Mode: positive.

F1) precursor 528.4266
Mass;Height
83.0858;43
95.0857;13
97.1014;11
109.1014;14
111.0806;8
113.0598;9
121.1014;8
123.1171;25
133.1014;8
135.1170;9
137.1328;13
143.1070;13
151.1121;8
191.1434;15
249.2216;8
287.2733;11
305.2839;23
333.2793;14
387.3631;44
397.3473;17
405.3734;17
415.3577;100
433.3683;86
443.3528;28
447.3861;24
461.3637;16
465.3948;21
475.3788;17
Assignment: Likely formula C30H54O6 ([M+NH4]+, ion C30H58NO6+). Class: Fatty Acyls. (p = 0.99). Eluted at 11.2 min.
Peak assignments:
- 475.3788 C30H51O4+ (2 H2O + NH3 lost)
- 465.3948 C29H53O4+ (CH5NO2 lost)
- 461.3637 C29H49O4+ (CH9NO2 lost)
- 443.3528 C29H47O3+ (CH11NO3 lost)
- 433.3683 C28H49O3+ (C2H9NO3 lost)
- 415.3577 C28H47O2+ (C2H11NO4 lost)
- 405.3734 C27H49O2+ (C3H9NO4 lost)
- 397.3473 C28H45O+ (C2H13NO5 lost)
- 387.3631 C27H47O+ (C3H11NO5 lost)
- 305.2839 C21H37O+
- 287.2733 C21H35+
- 249.2216 C17H29O+
- 191.1434 C13H19O+
- 143.1070 C8H15O2+
- 137.1328 C10H17+
- 133.1014 C10H13+
- 113.0598 C6H9O2+
- 111.0806 C7H11O+
- 109.1014 C8H13+
- 97.1014 C7H13+
- 95.0857 C7H11+
- 83.0858 C6H11+

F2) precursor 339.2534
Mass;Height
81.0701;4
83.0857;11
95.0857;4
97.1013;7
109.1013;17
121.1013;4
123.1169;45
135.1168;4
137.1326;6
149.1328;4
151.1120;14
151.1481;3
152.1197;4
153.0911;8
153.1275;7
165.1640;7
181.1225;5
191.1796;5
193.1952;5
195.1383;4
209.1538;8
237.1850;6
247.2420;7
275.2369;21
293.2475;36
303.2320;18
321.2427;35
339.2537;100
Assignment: Likely formula C20H34O4 ([M+H]+, ion C20H35O4+). (p = 0.81). Eluted at 10.7 min.
Peak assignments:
- 339.2537 C20H35O4+ precursor
- 321.2427 C20H33O3+ (H2O lost)
- 303.2320 C20H31O2+ (2 H2O lost)
- 293.2475 C19H33O2+ (CH2O2 lost)
- 275.2369 C19H31O+ (CH2O2 + H2O lost)
- 247.2420 C18H31+ (C2H4O4 lost)
- 237.1850 C15H25O2+ (C5H10O2 lost)
- 209.1538 C13H21O2+ (C7H14O2 lost)
- 195.1383 C12H19O2+ (C8H16O2 lost)
- 193.1952 C14H25+ (C6H10O4 lost)
- 191.1796 C14H23+ (C6H12O4 lost)
- 181.1225 C11H17O2+ (C9H18O2 lost)
- 165.1640 C12H21+ (C8H14O4 lost)
- 153.1275 C10H17O+ (C10H18O3 lost)
- 153.0911 C9H13O2+ (C11H22O2 lost)
- 151.1481 C11H19+ (C9H16O4 lost)
- 149.1328 C11H17+ (C9H18O4 lost)
- 137.1326 C10H17+
- 109.1013 C8H13+
- 97.1013 C7H13+
- 95.0857 C7H11+
- 83.0857 C6H11+
- 81.0701 C6H9+

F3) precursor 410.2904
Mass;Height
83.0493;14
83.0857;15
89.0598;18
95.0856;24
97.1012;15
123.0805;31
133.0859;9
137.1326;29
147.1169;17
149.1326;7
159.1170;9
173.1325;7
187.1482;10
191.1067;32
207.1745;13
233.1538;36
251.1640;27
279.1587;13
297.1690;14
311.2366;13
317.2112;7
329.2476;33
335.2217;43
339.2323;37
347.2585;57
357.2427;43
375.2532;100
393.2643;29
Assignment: Likely formula C23H36O5 ([M+NH4]+, ion C23H40NO5+). (p = 0.94). Eluted at 10.7 min.
Peak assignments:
- 393.2643 C23H37O5+ (NH3 lost)
- 375.2532 C23H35O4+ (H2O + NH3 lost)
- 357.2427 C23H33O3+ (2 H2O + NH3 lost)
- 347.2585 C22H35O3+ (CH5NO2 lost)
- 339.2323 C23H31O2+ (H9NO3 lost)
- 335.2217 C20H31O4+ (C3H9NO lost)
- 329.2476 C22H33O2+ (CH7NO3 lost)
- 317.2112 C20H29O3+ (C3H11NO2 lost)
- 311.2366 C22H31O+ (CH9NO4 lost)
- 297.1690 C16H25O5+ (C7H15N lost)
- 279.1587 C16H23O4+ (C7H17NO lost)
- 251.1640 C15H23O3+ (C8H17NO2 lost)
- 233.1538 C15H21O2+ (C8H19NO3 lost)
- 207.1745 C14H23O+
- 191.1067 C12H15O2+
- 187.1482 C14H19+
- 173.1325 C13H17+
- 159.1170 C12H15+
- 149.1326 C11H17+
- 147.1169 C11H15+
- 137.1326 C10H17+
- 123.0805 C8H11O+
- 97.1012 C7H13+
- 95.0856 C7H11+
- 83.0857 C6H11+
- 83.0493 C5H7O+

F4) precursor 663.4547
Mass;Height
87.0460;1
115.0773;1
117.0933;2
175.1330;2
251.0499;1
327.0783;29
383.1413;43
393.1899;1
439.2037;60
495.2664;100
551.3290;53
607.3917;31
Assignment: Putatively Tris(2,4-di-tert-butylphenyl)phosphate (C42H63O4P, [M+H]+): CC(C)(C)c1ccc(OP(=O)(Oc2ccc(C(C)(C)C)cc2C(C)(C)C)Oc2ccc(C(C)(C)C)cc2C(C)(C)C)c(C(C)(C)C)c1 Regioisomers cannot be ruled out by MS2. (Organic acids and derivatives > Organic phosphoric acids and derivatives). Eluted at 10.8 min.
Peak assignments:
- 607.3917 C38H56O4P+ (C4H8 lost)
- 551.3290 C34H48O4P+ (C8H16 lost)
- 495.2664 C30H40O4P+ (C12H24 lost)
- 439.2037 C26H32O4P+
- 383.1413 C22H24O4P+

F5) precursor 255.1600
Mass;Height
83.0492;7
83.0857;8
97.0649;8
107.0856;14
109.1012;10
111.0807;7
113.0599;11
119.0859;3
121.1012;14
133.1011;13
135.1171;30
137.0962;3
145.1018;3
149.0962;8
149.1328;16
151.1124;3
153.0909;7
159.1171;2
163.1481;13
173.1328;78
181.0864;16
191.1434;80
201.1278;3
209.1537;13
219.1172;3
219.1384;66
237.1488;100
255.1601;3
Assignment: Likely formula C14H22O4 ([M+H]+, ion C14H23O4+). (p = 0.91). Eluted at 11.2 min.
Peak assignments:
- 255.1601 C14H23O4+ precursor
- 237.1488 C14H21O3+ (H2O lost)
- 219.1384 C14H19O2+ (2 H2O lost)
- 209.1537 C13H21O2+ (CH2O2 lost)
- 191.1434 C13H19O+ (CH2O2 + H2O lost)
- 181.0864 C10H13O3+ (C4H10O lost)
- 173.1328 C13H17+ (CH6O4 lost)
- 163.1481 C12H19+ (C2H4O4 lost)
- 153.0909 C9H13O2+ (C5H10O2 lost)
- 149.1328 C11H17+ (C3H6O4 lost)
- 149.0962 C10H13O+ (C4H10O3 lost)
- 133.1011 C10H13+ (C4H10O4 lost)
- 113.0599 C6H9O2+ (C8H14O2 lost)
- 111.0807 C7H11O+ (C7H12O3 lost)
- 109.1012 C8H13+ (C6H10O4 lost)
- 107.0856 C8H11+ (C6H12O4 lost)
- 97.0649 C6H9O+ (C8H14O3 lost)
- 83.0857 C6H11+ (C8H12O4 lost)
- 83.0492 C5H7O+ (C9H16O3 lost)

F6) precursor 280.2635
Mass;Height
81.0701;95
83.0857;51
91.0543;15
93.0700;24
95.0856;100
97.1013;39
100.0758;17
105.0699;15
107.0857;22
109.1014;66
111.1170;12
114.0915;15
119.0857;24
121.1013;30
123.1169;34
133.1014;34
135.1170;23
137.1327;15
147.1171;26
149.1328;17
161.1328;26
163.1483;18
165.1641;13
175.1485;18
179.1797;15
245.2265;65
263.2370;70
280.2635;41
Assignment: The ion is C18H34NO+. Class: Fatty Acyls. (p = 0.99). Eluted at 10.8 min.
Peak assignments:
- 280.2635 C18H34NO+ precursor
- 263.2370 C18H31O+ (NH3 lost)
- 245.2265 C18H29+ (H2O + NH3 lost)
- 179.1797 C13H23+ (C5H11NO lost)
- 165.1641 C12H21+ (C6H13NO lost)
- 163.1483 C12H19+ (C6H15NO lost)
- 149.1328 C11H17+ (C7H17NO lost)
- 147.1171 C11H15+ (C7H19NO lost)
- 137.1327 C10H17+ (C8H17NO lost)
- 133.1014 C10H13+ (C8H21NO lost)
- 119.0857 C9H11+ (C9H23NO lost)
- 114.0915 C6H12NO+ (C12H22 lost)
- 111.1170 C8H15+ (C10H19NO lost)
- 109.1014 C8H13+ (C10H21NO lost)
- 107.0857 C8H11+ (C10H23NO lost)
- 105.0699 C8H9+ (C10H25NO lost)
- 100.0758 C5H10NO+ (C13H24 lost)
- 97.1013 C7H13+ (C11H21NO lost)
- 95.0856 C7H11+ (C11H23NO lost)
- 93.0700 C7H9+ (C11H25NO lost)
- 91.0543 C7H7+ (C11H27NO lost)
- 83.0857 C6H11+ (C12H23NO lost)
- 81.0701 C6H9+ (C12H25NO lost)

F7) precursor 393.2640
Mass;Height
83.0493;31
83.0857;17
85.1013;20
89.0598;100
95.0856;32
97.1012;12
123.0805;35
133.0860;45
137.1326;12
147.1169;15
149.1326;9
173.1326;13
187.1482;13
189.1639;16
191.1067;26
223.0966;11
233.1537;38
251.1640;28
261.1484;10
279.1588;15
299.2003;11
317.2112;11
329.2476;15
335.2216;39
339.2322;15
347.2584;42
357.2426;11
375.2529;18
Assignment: The ion is C23H37O5+. (p = 0.98). Eluted at 10.6 min.
Peak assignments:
- 375.2529 C23H35O4+ (H2O lost)
- 357.2426 C23H33O3+ (2 H2O lost)
- 347.2584 C22H35O3+ (CH2O2 lost)
- 339.2322 C23H31O2+ (3 H2O lost)
- 335.2216 C20H31O4+ (C3H6O lost)
- 329.2476 C22H33O2+ (CH2O2 + H2O lost)
- 317.2112 C20H29O3+ (C3H8O2 lost)
- 299.2003 C20H27O2+ (C3H10O3 lost)
- 279.1588 C16H23O4+ (C7H14O lost)
- 261.1484 C16H21O3+ (C7H16O2 lost)
- 251.1640 C15H23O3+ (C8H14O2 lost)
- 233.1537 C15H21O2+ (C8H16O3 lost)
- 223.0966 C12H15O4+ (C11H22O lost)
- 191.1067 C12H15O2+
- 189.1639 C14H21+
- 187.1482 C14H19+
- 173.1326 C13H17+
- 149.1326 C11H17+
- 147.1169 C11H15+
- 137.1326 C10H17+
- 123.0805 C8H11O+
- 97.1012 C7H13+
- 95.0856 C7H11+
- 85.1013 C6H13+
- 83.0857 C6H11+
- 83.0493 C5H7O+

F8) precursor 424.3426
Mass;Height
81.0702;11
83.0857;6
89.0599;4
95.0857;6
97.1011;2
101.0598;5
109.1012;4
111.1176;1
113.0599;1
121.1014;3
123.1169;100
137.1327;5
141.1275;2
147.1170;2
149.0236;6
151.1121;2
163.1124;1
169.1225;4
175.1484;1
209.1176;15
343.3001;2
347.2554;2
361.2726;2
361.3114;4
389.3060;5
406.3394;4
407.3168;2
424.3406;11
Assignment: Tentative composition C25H46NO4+. (p = 0.81). Eluted at 11.0 min.
Peak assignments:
- 424.3406 C25H46NO4+ precursor
- 389.3060 C25H41O3+ (H2O + NH3 lost)
- 209.1176 C12H17O3+
- 149.0236 C8H5O3+
- 137.1327 C10H17+
- 101.0598 C5H9O2+
- 95.0857 C7H11+
- 83.0857 C6H11+
- 81.0702 C6H9+

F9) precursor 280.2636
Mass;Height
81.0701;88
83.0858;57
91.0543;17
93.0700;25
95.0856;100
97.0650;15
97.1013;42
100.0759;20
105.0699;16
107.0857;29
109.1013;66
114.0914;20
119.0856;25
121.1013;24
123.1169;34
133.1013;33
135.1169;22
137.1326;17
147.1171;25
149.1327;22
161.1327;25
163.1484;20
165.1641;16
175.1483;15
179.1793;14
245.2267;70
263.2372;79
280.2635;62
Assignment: The ion is C18H34NO+. Class: Fatty Acyls. (p = 0.99). Eluted at 11.0 min.
Peak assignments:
- 280.2635 C18H34NO+ precursor
- 263.2372 C18H31O+ (NH3 lost)
- 245.2267 C18H29+ (H2O + NH3 lost)
- 179.1793 C13H23+ (C5H11NO lost)
- 165.1641 C12H21+ (C6H13NO lost)
- 163.1484 C12H19+ (C6H15NO lost)
- 149.1327 C11H17+ (C7H17NO lost)
- 147.1171 C11H15+ (C7H19NO lost)
- 137.1326 C10H17+ (C8H17NO lost)
- 133.1013 C10H13+ (C8H21NO lost)
- 119.0856 C9H11+ (C9H23NO lost)
- 114.0914 C6H12NO+ (C12H22 lost)
- 109.1013 C8H13+ (C10H21NO lost)
- 107.0857 C8H11+ (C10H23NO lost)
- 105.0699 C8H9+ (C10H25NO lost)
- 100.0759 C5H10NO+ (C13H24 lost)
- 97.1013 C7H13+ (C11H21NO lost)
- 97.0650 C6H9O+ (C12H25N lost)
- 95.0856 C7H11+ (C11H23NO lost)
- 93.0700 C7H9+ (C11H25NO lost)
- 91.0543 C7H7+ (C11H27NO lost)
- 83.0858 C6H11+ (C12H23NO lost)
- 81.0701 C6H9+ (C12H25NO lost)

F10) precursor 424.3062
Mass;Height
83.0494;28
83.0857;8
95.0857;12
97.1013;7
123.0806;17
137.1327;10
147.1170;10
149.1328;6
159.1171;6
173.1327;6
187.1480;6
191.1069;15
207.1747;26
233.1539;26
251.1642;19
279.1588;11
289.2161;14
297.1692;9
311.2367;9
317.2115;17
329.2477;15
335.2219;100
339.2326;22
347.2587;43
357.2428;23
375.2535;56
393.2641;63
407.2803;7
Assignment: The ion is C24H42NO5+. (p = 0.98). Eluted at 10.7 min.
Peak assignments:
- 407.2803 C24H39O5+ (NH3 lost)
- 393.2641 C23H37O5+ (CH5N lost)
- 375.2535 C23H35O4+ (CH7NO lost)
- 357.2428 C23H33O3+ (CH9NO2 lost)
- 347.2587 C22H35O3+ (C2H7NO2 lost)
- 339.2326 C23H31O2+ (CH11NO3 lost)
- 335.2219 C20H31O4+ (C4H11NO lost)
- 329.2477 C22H33O2+ (C2H9NO3 lost)
- 311.2367 C22H31O+ (C2H11NO4 lost)
- 297.1692 C16H25O5+ (C8H17N lost)
- 289.2161 C19H29O2+ (C5H13NO3 lost)
- 279.1588 C16H23O4+ (C8H19NO lost)
- 251.1642 C15H23O3+ (C9H19NO2 lost)
- 233.1539 C15H21O2+ (C9H21NO3 lost)
- 207.1747 C14H23O+
- 191.1069 C12H15O2+
- 187.1480 C14H19+
- 173.1327 C13H17+
- 159.1171 C12H15+
- 149.1328 C11H17+
- 147.1170 C11H15+
- 137.1327 C10H17+
- 123.0806 C8H11O+
- 97.1013 C7H13+
- 95.0857 C7H11+
- 83.0857 C6H11+
- 83.0494 C5H7O+

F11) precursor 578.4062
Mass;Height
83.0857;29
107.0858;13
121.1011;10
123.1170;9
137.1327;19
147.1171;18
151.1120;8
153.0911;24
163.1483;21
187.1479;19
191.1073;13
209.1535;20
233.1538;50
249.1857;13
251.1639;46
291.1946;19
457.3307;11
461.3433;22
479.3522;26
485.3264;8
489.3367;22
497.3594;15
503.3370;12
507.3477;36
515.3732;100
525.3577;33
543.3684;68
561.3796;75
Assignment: Likely formula C33H52O7 ([M+NH4]+, ion C33H56NO7+). (p = 0.93). Eluted at 11.0 min.
Peak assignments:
- 561.3796 C33H53O7+ (NH3 lost)
- 543.3684 C33H51O6+ (H2O + NH3 lost)
- 525.3577 C33H49O5+ (2 H2O + NH3 lost)
- 515.3732 C32H51O5+ (CH5NO2 lost)
- 507.3477 C33H47O4+ (H9NO3 lost)
- 503.3370 C30H47O6+ (C3H9NO lost)
- 489.3367 C33H45O3+ (H11NO4 lost)
- 485.3264 C30H45O5+ (C3H11NO2 lost)
- 479.3522 C32H47O3+ (CH9NO4 lost)
- 461.3433 C32H45O2+ (CH11NO5 lost)
- 457.3307 C29H45O4+ (C4H11NO3 lost)
- 291.1946 C18H27O3+
- 251.1639 C15H23O3+
- 249.1857 C16H25O2+
- 233.1538 C15H21O2+
- 209.1535 C13H21O2+
- 191.1073 C12H15O2+
- 187.1479 C14H19+
- 163.1483 C12H19+
- 153.0911 C9H13O2+
- 147.1171 C11H15+
- 137.1327 C10H17+
- 107.0858 C8H11+
- 83.0857 C6H11+

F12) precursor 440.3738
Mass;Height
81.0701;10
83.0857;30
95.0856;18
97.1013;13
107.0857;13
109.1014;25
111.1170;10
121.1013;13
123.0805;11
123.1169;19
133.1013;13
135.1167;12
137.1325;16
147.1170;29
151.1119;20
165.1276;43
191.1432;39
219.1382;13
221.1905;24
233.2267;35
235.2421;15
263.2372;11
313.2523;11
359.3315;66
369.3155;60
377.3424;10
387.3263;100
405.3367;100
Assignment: Tentative composition C26H50NO4+. (p = 0.83). Eluted at 11.2 min.
Peak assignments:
- 405.3367 C26H45O3+ (H2O + NH3 lost)
- 387.3263 C26H43O2+ (2 H2O + NH3 lost)
- 377.3424 C25H45O2+ (CH5NO2 lost)
- 369.3155 C26H41O+ (H9NO3 lost)
- 359.3315 C25H43O+ (CH7NO3 lost)
- 263.2372 C18H31O+ (C8H19NO3 lost)
- 235.2421 C17H31+
- 233.2267 C17H29+
- 221.1905 C15H25O+
- 219.1382 C14H19O2+
- 191.1432 C13H19O+
- 165.1276 C11H17O+
- 147.1170 C11H15+
- 137.1325 C10H17+
- 133.1013 C10H13+
- 123.0805 C8H11O+
- 111.1170 C8H15+
- 109.1014 C8H13+
- 107.0857 C8H11+
- 97.1013 C7H13+
- 95.0856 C7H11+
- 83.0857 C6H11+
- 81.0701 C6H9+

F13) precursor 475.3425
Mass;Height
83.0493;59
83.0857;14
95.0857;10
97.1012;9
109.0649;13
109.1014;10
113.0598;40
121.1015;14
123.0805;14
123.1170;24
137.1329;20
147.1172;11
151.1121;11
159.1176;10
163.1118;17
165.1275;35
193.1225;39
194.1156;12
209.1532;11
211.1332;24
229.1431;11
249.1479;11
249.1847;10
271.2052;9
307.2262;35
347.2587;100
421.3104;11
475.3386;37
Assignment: Tentative composition C29H47O5+. This ion alone may not settle the call. (p = 0.80). Eluted at 11.0 min.
Peak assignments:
- 475.3386 C29H47O5+ precursor
- 421.3104 C29H41O2+ (3 H2O lost)
- 347.2587 C22H35O3+ (C7H12O2 lost)
- 307.2262 C19H31O3+ (C10H16O2 lost)
- 271.2052 C19H27O+
- 249.1847 C16H25O2+
- 249.1479 C15H21O3+
- 229.1431 C12H21O4+
- 211.1332 C12H19O3+
- 209.1532 C13H21O2+
- 193.1225 C12H17O2+
- 165.1275 C11H17O+
- 163.1118 C11H15O+
- 159.1176 C12H15+
- 147.1172 C11H15+
- 137.1329 C10H17+
- 123.0805 C8H11O+
- 113.0598 C6H9O2+
- 109.1014 C8H13+
- 109.0649 C7H9O+
- 97.1012 C7H13+
- 95.0857 C7H11+
- 83.0857 C6H11+
- 83.0493 C5H7O+

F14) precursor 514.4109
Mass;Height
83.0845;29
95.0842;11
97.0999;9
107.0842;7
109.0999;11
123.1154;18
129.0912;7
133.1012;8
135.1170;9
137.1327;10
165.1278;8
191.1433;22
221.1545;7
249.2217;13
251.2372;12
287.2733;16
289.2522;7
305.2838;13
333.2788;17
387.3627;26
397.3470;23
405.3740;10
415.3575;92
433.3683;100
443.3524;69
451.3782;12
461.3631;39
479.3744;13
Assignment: Likely formula C29H52O6 ([M+NH4]+, ion C29H56NO6+). Class: Fatty Acyls. (p = 0.98). Eluted at 10.8 min.
Peak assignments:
- 479.3744 C29H51O5+ (H2O + NH3 lost)
- 461.3631 C29H49O4+ (2 H2O + NH3 lost)
- 451.3782 C28H51O4+ (CH5NO2 lost)
- 443.3524 C29H47O3+ (H9NO3 lost)
- 433.3683 C28H49O3+ (CH7NO3 lost)
- 415.3575 C28H47O2+ (CH9NO4 lost)
- 405.3740 C27H49O2+ (C2H7NO4 lost)
- 397.3470 C28H45O+ (CH11NO5 lost)
- 387.3627 C27H47O+ (C2H9NO5 lost)
- 305.2838 C21H37O+
- 251.2372 C17H31O+
- 249.2217 C17H29O+
- 221.1545 C14H21O2+
- 191.1433 C13H19O+
- 165.1278 C11H17O+
- 137.1327 C10H17+
- 133.1012 C10H13+
- 129.0912 C7H13O2+

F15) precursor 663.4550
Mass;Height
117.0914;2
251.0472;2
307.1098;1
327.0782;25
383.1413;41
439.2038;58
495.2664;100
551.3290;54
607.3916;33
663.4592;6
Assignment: Tris(2,4-di-tert-butylphenyl)phosphate, C42H63O4P, [M+H]+, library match (level 2). SMILES CC(C)(C)c1ccc(OP(=O)(Oc2ccc(C(C)(C)C)cc2C(C)(C)C)Oc2ccc(C(C)(C)C)cc2C(C)(C)C)c(C(C)(C)C)c1. Belongs to Organic phosphoric acids and derivatives. Eluted at 11.0 min.
Peak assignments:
- 663.4592 C42H64O4P+ precursor
- 607.3916 C38H56O4P+ (C4H8 lost)
- 551.3290 C34H48O4P+ (C8H16 lost)
- 495.2664 C30H40O4P+ (C12H24 lost)
- 439.2038 C26H32O4P+
- 383.1413 C22H24O4P+

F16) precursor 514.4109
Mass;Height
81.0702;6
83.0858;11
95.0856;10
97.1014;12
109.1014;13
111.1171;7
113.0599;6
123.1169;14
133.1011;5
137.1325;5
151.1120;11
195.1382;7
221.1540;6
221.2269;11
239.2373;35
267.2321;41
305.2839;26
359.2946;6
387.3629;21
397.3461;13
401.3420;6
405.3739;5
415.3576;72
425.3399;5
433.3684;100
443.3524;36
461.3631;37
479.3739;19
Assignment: The ion is C29H56NO6+. Class: Fatty Acyls. (p = 1.00). Eluted at 11.1 min.
Peak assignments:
- 479.3739 C29H51O5+ (H2O + NH3 lost)
- 461.3631 C29H49O4+ (2 H2O + NH3 lost)
- 443.3524 C29H47O3+ (H9NO3 lost)
- 433.3684 C28H49O3+ (CH7NO3 lost)
- 415.3576 C28H47O2+ (CH9NO4 lost)
- 405.3739 C27H49O2+ (C2H7NO4 lost)
- 401.3420 C27H45O2+ (C2H11NO4 lost)
- 397.3461 C28H45O+ (CH11NO5 lost)
- 387.3629 C27H47O+ (C2H9NO5 lost)
- 305.2839 C21H37O+
- 267.2321 C17H31O2+
- 239.2373 C16H31O+
- 221.2269 C16H29+
- 221.1540 C14H21O2+
- 195.1382 C12H19O2+
- 137.1325 C10H17+
- 133.1011 C10H13+
- 113.0599 C6H9O2+
- 111.1171 C8H15+
- 109.1014 C8H13+
- 97.1014 C7H13+
- 95.0856 C7H11+
- 83.0858 C6H11+
- 81.0702 C6H9+

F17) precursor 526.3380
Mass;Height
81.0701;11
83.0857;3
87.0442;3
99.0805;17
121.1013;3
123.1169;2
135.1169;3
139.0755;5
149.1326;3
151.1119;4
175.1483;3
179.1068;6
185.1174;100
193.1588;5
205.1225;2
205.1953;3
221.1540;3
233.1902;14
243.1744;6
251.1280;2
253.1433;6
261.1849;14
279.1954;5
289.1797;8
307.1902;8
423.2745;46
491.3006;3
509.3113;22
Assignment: Likely formula C28H44O8 ([M+NH4]+, ion C28H48NO8+). (p = 0.93). Eluted at 10.7 min.
Peak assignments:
- 509.3113 C28H45O8+ (NH3 lost)
- 423.2745 C24H39O6+ (C4H9NO2 lost)
- 307.1902 C18H27O4+
- 289.1797 C18H25O3+
- 279.1954 C17H27O3+
- 261.1849 C17H25O2+
- 253.1433 C14H21O4+
- 243.1744 C17H23O+
- 233.1902 C16H25O+
- 193.1588 C13H21O+
- 185.1174 C10H17O3+
- 179.1068 C11H15O2+
- 139.0755 C8H11O2+
- 99.0805 C6H11O+
- 81.0701 C6H9+

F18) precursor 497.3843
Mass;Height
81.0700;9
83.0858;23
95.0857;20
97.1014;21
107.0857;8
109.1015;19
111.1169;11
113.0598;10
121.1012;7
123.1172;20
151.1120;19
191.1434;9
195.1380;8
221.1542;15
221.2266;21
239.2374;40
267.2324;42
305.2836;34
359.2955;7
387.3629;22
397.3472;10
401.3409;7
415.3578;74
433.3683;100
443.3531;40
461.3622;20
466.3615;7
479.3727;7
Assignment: Likely formula C29H52O6 ([M+H]+, ion C29H53O6+). Class: Fatty Acyls. (p = 0.86). Eluted at 11.2 min.
Peak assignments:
- 479.3727 C29H51O5+ (H2O lost)
- 461.3622 C29H49O4+ (2 H2O lost)
- 443.3531 C29H47O3+ (3 H2O lost)
- 433.3683 C28H49O3+ (CH2O2 + H2O lost)
- 415.3578 C28H47O2+ (CH6O4 lost)
- 401.3409 C27H45O2+ (C2H8O4 lost)
- 397.3472 C28H45O+ (CH8O5 lost)
- 387.3629 C27H47O+ (C2H6O5 lost)
- 305.2836 C21H37O+ (C8H16O5 lost)
- 267.2324 C17H31O2+
- 239.2374 C16H31O+
- 221.2266 C16H29+
- 221.1542 C14H21O2+
- 195.1380 C12H19O2+
- 191.1434 C13H19O+
- 113.0598 C6H9O2+
- 111.1169 C8H15+
- 109.1015 C8H13+
- 107.0857 C8H11+
- 97.1014 C7H13+
- 95.0857 C7H11+
- 83.0858 C6H11+
- 81.0700 C6H9+

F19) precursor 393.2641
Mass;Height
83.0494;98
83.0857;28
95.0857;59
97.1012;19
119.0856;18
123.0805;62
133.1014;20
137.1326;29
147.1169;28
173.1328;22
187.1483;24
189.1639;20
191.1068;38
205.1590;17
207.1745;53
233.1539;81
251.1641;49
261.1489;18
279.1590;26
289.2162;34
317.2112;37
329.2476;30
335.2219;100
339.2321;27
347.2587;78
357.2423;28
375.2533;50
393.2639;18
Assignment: The ion is C23H37O5+. (p = 1.00). Eluted at 10.7 min.
Peak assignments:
- 393.2639 C23H37O5+ precursor
- 375.2533 C23H35O4+ (H2O lost)
- 357.2423 C23H33O3+ (2 H2O lost)
- 347.2587 C22H35O3+ (CH2O2 lost)
- 339.2321 C23H31O2+ (3 H2O lost)
- 335.2219 C20H31O4+ (C3H6O lost)
- 329.2476 C22H33O2+ (CH2O2 + H2O lost)
- 317.2112 C20H29O3+ (C3H8O2 lost)
- 289.2162 C19H29O2+ (C4H8O3 lost)
- 279.1590 C16H23O4+ (C7H14O lost)
- 261.1489 C16H21O3+ (C7H16O2 lost)
- 251.1641 C15H23O3+ (C8H14O2 lost)
- 233.1539 C15H21O2+ (C8H16O3 lost)
- 207.1745 C14H23O+ (C9H14O4 lost)
- 205.1590 C14H21O+ (C9H16O4 lost)
- 191.1068 C12H15O2+
- 189.1639 C14H21+
- 187.1483 C14H19+
- 173.1328 C13H17+
- 147.1169 C11H15+
- 137.1326 C10H17+
- 133.1014 C10H13+
- 123.0805 C8H11O+
- 119.0856 C9H11+
- 97.1012 C7H13+
- 95.0857 C7H11+
- 83.0857 C6H11+
- 83.0494 C5H7O+

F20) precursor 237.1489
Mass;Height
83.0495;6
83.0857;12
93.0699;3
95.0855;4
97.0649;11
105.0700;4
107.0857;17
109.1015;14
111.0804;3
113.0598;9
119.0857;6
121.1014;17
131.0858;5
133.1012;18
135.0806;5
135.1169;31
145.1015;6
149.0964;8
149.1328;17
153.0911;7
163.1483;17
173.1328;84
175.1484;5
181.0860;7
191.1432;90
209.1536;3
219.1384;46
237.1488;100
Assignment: The ion is C14H21O3+. (p = 1.00). Eluted at 11.2 min.
Peak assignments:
- 237.1488 C14H21O3+ precursor
- 219.1384 C14H19O2+ (H2O lost)
- 191.1432 C13H19O+ (CH2O2 lost)
- 181.0860 C10H13O3+ (C4H8 lost)
- 175.1484 C13H19+ (CH2O3 lost)
- 173.1328 C13H17+ (CH2O2 + H2O lost)
- 163.1483 C12H19+ (C2H2O3 lost)
- 153.0911 C9H13O2+ (C5H8O lost)
- 149.1328 C11H17+ (C3H4O3 lost)
- 149.0964 C10H13O+ (C4H8O2 lost)
- 145.1015 C11H13+ (C3H8O3 lost)
- 135.0806 C9H11O+ (C5H10O2 lost)
- 133.1012 C10H13+ (C4H8O3 lost)
- 131.0858 C10H11+ (C4H10O3 lost)
- 119.0857 C9H11+ (C5H10O3 lost)
- 113.0598 C6H9O2+ (C8H12O lost)
- 109.1015 C8H13+ (C6H8O3 lost)
- 107.0857 C8H11+ (C6H10O3 lost)
- 105.0700 C8H9+ (C6H12O3 lost)
- 97.0649 C6H9O+ (C8H12O2 lost)
- 95.0855 C7H11+ (C7H10O3 lost)
- 83.0857 C6H11+ (C8H10O3 lost)
- 83.0495 C5H7O+ (C9H14O2 lost)

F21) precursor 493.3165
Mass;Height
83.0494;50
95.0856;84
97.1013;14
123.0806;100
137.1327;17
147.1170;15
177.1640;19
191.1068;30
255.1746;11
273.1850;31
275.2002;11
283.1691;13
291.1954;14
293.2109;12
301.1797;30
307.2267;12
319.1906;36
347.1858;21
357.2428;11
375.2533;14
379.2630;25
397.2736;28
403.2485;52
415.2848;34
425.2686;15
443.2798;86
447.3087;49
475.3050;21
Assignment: The ion is C28H45O7+. (p = 0.90). Eluted at 10.8 min.
Peak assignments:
- 475.3050 C28H43O6+ (H2O lost)
- 443.2798 C27H39O5+ (CH6O2 lost)
- 425.2686 C27H37O4+ (CH8O3 lost)
- 415.2848 C26H39O4+ (C2H6O3 lost)
- 403.2485 C24H35O5+ (C4H10O2 lost)
- 397.2736 C26H37O3+ (C2H8O4 lost)
- 379.2630 C26H35O2+ (C2H10O5 lost)
- 375.2533 C23H35O4+ (C5H10O3 lost)
- 357.2428 C23H33O3+ (C5H12O4 lost)
- 347.1858 C20H27O5+ (C8H18O2 lost)
- 319.1906 C19H27O4+ (C9H18O3 lost)
- 307.2267 C19H31O3+ (C9H14O4 lost)
- 301.1797 C19H25O3+ (C9H20O4 lost)
- 293.2109 C18H29O3+
- 291.1954 C18H27O3+
- 275.2002 C18H27O2+
- 273.1850 C18H25O2+
- 255.1746 C18H23O+
- 191.1068 C12H15O2+
- 177.1640 C13H21+
- 147.1170 C11H15+
- 137.1327 C10H17+
- 123.0806 C8H11O+
- 97.1013 C7H13+
- 95.0856 C7H11+
- 83.0494 C5H7O+

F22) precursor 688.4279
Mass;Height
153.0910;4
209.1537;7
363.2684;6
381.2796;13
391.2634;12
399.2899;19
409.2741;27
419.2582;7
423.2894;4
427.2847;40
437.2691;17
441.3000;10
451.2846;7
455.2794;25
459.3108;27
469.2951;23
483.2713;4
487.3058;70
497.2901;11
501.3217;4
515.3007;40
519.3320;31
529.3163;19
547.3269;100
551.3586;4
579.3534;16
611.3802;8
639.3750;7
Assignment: Not annotated. Eluted at 10.7 min.

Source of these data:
Source given for the study: environmental samples
Instrument: Q Exactive
Preparation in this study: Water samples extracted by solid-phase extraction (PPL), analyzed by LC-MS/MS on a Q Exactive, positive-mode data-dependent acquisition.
Setting: coral reef, Moorea
Extract: solid-phase extraction (PPL)
Material: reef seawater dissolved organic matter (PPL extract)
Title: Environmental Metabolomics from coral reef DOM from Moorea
